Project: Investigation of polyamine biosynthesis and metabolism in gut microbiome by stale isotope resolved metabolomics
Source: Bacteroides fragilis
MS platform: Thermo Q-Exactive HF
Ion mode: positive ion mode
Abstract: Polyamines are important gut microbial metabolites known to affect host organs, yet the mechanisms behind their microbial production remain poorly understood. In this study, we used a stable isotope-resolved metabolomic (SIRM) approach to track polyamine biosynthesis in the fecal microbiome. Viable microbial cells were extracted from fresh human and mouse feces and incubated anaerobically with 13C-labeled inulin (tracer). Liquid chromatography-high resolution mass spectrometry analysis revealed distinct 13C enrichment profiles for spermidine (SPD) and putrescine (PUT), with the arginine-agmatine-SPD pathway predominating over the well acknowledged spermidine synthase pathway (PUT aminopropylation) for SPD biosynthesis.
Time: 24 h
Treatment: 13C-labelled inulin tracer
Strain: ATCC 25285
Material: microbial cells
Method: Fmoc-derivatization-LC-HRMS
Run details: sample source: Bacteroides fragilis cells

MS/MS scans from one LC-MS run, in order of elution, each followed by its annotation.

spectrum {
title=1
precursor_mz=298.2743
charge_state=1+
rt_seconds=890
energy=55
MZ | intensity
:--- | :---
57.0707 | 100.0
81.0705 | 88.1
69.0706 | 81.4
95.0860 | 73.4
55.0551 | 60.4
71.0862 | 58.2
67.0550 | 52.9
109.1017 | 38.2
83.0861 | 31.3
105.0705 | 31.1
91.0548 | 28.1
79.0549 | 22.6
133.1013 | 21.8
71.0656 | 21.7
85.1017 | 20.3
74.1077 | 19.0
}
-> The ion is C18H36NO2+.
Annotated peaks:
  m/z 55.0551 C4H7+
  m/z 57.0707 C4H9+
  m/z 67.0550 C5H7+
  m/z 69.0706 C5H9+
  m/z 71.0862 C5H11+
  m/z 79.0549 C6H7+
  m/z 81.0705 C6H9+
  m/z 83.0861 C6H11+
  m/z 85.1017 C6H13+
  m/z 91.0548 C7H7+
  m/z 95.0860 C7H11+
  m/z 105.0705 C8H9+ loss of C10H27NO2
  m/z 109.1017 C8H13+ loss of C10H23NO2
  m/z 133.1013 C10H13+ loss of C8H23NO2

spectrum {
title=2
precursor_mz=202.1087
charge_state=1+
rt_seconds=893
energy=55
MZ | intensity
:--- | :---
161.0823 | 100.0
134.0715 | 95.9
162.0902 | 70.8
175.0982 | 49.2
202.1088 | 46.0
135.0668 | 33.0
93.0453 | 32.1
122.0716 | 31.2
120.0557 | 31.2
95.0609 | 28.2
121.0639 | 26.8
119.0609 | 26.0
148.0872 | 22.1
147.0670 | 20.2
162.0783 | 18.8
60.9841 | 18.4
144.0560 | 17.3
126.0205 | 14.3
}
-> The ion is C10H12N5+.
Annotated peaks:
  m/z 93.0453 C5H5N2+ loss of C5H7N3
  m/z 95.0609 C5H7N2+ loss of C5H5N3
  m/z 119.0609 C7H7N2+ loss of C3H5N3
  m/z 120.0557 C6H6N3+ loss of C4H6N2
  m/z 121.0639 C6H7N3+•
  m/z 122.0716 C6H8N3+ loss of C4H4N2
  m/z 134.0715 C7H8N3+ loss of C3H4N2
  m/z 135.0668 C6H7N4+ loss of C4H5N
  m/z 144.0560 C8H6N3+ loss of C2H6N2
  m/z 147.0670 C7H7N4+ loss of C3H5N
  m/z 148.0872 C8H10N3+ loss of C2H2N2
  m/z 161.0823 C8H9N4+ loss of C2H3N
  m/z 162.0783 C7H8N5+ loss of C3H4
  m/z 162.0902 C8H10N4+•
  m/z 175.0982 C9H11N4+ loss of HCN
  m/z 202.1088 precursor

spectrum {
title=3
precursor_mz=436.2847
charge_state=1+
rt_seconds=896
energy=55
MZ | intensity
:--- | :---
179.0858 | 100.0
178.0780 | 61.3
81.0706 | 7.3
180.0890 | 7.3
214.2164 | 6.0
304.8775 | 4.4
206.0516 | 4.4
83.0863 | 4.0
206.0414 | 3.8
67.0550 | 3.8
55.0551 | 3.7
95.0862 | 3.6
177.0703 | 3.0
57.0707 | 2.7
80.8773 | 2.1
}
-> The ion is C28H38NO3+.
Annotated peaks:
  m/z 81.0706 C6H9+
  m/z 178.0780 C14H10+•
  m/z 179.0858 C14H11+

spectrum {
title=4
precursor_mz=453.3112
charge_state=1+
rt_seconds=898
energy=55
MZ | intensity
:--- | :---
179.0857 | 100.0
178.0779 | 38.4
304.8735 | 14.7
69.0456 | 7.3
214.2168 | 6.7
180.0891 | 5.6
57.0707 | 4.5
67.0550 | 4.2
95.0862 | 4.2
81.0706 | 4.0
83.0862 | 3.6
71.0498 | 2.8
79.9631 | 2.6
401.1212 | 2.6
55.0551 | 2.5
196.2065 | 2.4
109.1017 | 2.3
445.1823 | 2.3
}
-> The ion is C28H41N2O3+. This ion alone may not settle the call.
Annotated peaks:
  m/z 57.0707 C4H9+
  m/z 67.0550 C5H7+
  m/z 69.0456 C3H5N2+
  m/z 81.0706 C6H9+
  m/z 95.0862 C7H11+
  m/z 178.0779 C14H10+•
  m/z 179.0857 C14H11+
  m/z 214.2168 C13H28NO+

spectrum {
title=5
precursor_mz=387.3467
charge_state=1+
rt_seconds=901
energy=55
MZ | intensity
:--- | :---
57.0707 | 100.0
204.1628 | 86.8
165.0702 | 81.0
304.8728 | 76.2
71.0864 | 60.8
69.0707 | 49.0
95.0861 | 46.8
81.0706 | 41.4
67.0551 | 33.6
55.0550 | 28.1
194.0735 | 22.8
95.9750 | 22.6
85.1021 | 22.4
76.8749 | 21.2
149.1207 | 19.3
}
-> Ion C23H47O4+, likely [M+H]+ of C23H46O4; structure open.
Annotated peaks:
  m/z 55.0550 C4H7+
  m/z 57.0707 C4H9+
  m/z 67.0551 C5H7+
  m/z 69.0707 C5H9+
  m/z 71.0864 C5H11+
  m/z 81.0706 C6H9+
  m/z 85.1021 C6H13+
  m/z 95.0861 C7H11+

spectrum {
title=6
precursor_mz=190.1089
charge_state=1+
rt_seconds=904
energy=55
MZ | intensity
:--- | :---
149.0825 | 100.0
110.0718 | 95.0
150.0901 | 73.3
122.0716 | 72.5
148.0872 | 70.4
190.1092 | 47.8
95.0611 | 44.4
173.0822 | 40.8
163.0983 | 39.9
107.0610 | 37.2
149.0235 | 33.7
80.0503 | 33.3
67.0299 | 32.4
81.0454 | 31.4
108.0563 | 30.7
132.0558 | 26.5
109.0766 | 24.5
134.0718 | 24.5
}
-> The ion is C9H12N5+.
Annotated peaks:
  m/z 67.0299 C3H3N2+ loss of C6H9N3
  m/z 80.0503 C5H6N+ loss of C4H6N4
  m/z 81.0454 C4H5N2+ loss of C5H7N3
  m/z 95.0611 C5H7N2+ loss of C4H5N3
  m/z 107.0610 C6H7N2+ loss of C3H5N3
  m/z 108.0563 C5H6N3+ loss of C4H6N2
  m/z 109.0766 C6H9N2+ loss of C3H3N3
  m/z 110.0718 C5H8N3+ loss of C4H4N2
  m/z 122.0716 C6H8N3+ loss of C3H4N2
  m/z 132.0558 C7H6N3+ loss of C2H6N2
  m/z 134.0718 C7H8N3+ loss of C2H4N2
  m/z 148.0872 C8H10N3+ loss of CH2N2
  m/z 149.0825 C7H9N4+ loss of C2H3N
  m/z 150.0901 C7H10N4+•
  m/z 163.0983 C8H11N4+ loss of HCN
  m/z 173.0822 C9H9N4+ loss of NH3
  m/z 190.1092 precursor

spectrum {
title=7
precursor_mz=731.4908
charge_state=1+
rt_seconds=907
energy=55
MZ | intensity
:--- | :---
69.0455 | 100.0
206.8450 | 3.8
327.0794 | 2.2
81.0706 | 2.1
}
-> Unassigned.

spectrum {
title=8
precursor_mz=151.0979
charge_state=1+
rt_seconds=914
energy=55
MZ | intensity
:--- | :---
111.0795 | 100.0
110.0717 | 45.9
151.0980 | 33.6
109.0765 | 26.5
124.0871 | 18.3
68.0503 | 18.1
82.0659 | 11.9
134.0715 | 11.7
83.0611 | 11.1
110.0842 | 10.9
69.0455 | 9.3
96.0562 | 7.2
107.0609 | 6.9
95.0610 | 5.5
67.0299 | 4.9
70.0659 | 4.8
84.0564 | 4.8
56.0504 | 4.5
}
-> The ion is C7H11N4+.
Annotated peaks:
  m/z 56.0504 C3H6N+ loss of C4H5N3
  m/z 67.0299 C3H3N2+ loss of C4H8N2
  m/z 68.0503 C4H6N+ loss of C3H5N3
  m/z 69.0455 C3H5N2+ loss of C4H6N2
  m/z 70.0659 C4H8N+ loss of C3H3N3
  m/z 82.0659 C5H8N+ loss of C2H3N3
  m/z 83.0611 C4H7N2+ loss of C3H4N2
  m/z 84.0564 C3H6N3+ loss of C4H5N
  m/z 95.0610 C5H7N2+ loss of C2H4N2
  m/z 96.0562 C4H6N3+ loss of C3H5N
  m/z 107.0609 C6H7N2+ loss of CH4N2
  m/z 109.0765 C6H9N2+ loss of CH2N2
  m/z 110.0717 C5H8N3+ loss of C2H3N
  m/z 124.0871 C6H10N3+ loss of HCN
  m/z 134.0715 C7H8N3+ loss of NH3
  m/z 151.0980 precursor

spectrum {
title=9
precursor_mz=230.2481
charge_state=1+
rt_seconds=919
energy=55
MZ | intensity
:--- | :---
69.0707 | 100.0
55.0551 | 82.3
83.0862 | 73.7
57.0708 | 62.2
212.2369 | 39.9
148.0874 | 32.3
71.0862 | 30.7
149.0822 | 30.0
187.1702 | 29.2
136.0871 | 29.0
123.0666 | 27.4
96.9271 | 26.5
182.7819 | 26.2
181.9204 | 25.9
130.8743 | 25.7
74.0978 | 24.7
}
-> The ion is C14H32NO+.
Annotated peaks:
  m/z 55.0551 C4H7+ loss of C10H25NO
  m/z 57.0708 C4H9+ loss of C10H23NO
  m/z 69.0707 C5H9+ loss of C9H23NO
  m/z 71.0862 C5H11+ loss of C9H21NO
  m/z 74.0978 C4H12N+ loss of C10H20O
  m/z 83.0862 C6H11+ loss of C8H21NO
Candidates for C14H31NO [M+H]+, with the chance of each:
  11% 1-aminotetradecan-2-ol, CCCCCCCCCCCCC(O)CN
  5% 12-(dimethylamino)dodecan-6-ol, CCCCCC(O)CCCCCCN(C)C
  5% 3-amino-2-methyltridecan-4-ol, CCCCCCCCCC(O)C(N)C(C)C
  79% other

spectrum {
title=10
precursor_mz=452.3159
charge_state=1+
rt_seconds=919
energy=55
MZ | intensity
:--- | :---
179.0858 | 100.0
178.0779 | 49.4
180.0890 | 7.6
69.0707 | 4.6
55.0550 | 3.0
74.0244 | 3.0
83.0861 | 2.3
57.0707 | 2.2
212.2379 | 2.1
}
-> The ion is C29H42NO3+.
Annotated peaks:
  m/z 69.0707 C5H9+
  m/z 178.0779 C14H10+•
  m/z 179.0858 C14H11+

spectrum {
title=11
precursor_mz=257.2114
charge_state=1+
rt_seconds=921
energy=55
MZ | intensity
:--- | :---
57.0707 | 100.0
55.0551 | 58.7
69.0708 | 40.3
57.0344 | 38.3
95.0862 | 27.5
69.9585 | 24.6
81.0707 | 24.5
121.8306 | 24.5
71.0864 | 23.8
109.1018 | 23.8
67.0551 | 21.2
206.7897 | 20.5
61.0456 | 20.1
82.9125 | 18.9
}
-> The ion is C15H29O3+.
Annotated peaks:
  m/z 55.0551 C4H7+
  m/z 57.0344 C3H5O+
  m/z 57.0707 C4H9+
  m/z 67.0551 C5H7+ loss of C10H22O3
  m/z 69.0708 C5H9+ loss of C10H20O3
  m/z 71.0864 C5H11+ loss of C10H18O3
  m/z 81.0707 C6H9+ loss of C9H20O3
  m/z 95.0862 C7H11+ loss of C8H18O3
  m/z 109.1018 C8H13+ loss of C7H16O3

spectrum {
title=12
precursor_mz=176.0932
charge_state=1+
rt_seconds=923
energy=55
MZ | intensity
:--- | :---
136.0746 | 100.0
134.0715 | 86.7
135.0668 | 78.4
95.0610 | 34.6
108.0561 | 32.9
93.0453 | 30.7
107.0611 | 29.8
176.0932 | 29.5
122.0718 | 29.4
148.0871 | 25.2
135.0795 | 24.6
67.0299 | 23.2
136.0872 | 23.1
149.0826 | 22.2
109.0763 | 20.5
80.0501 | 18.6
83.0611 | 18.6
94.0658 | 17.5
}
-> The ion is C8H10N5+.
Annotated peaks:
  m/z 67.0299 C3H3N2+ loss of C5H7N3
  m/z 80.0501 C5H6N+ loss of C3H4N4
  m/z 83.0611 C4H7N2+ loss of C4H3N3
  m/z 93.0453 C5H5N2+ loss of C3H5N3
  m/z 94.0658 C6H8N+ loss of C2H2N4
  m/z 95.0610 C5H7N2+ loss of C3H3N3
  m/z 107.0611 C6H7N2+ loss of C2H3N3
  m/z 108.0561 C5H6N3+ loss of C3H4N2
  m/z 109.0763 C6H9N2+ loss of C2HN3
  m/z 122.0718 C6H8N3+ loss of C2H2N2
  m/z 134.0715 C7H8N3+ loss of CH2N2
  m/z 135.0668 C6H7N4+ loss of C2H3N
  m/z 135.0795 C7H9N3+•
  m/z 136.0746 C6H8N4+•
  m/z 136.0872 C7H10N3+ loss of CN2
  m/z 149.0826 C7H9N4+ loss of HCN
  m/z 176.0932 precursor
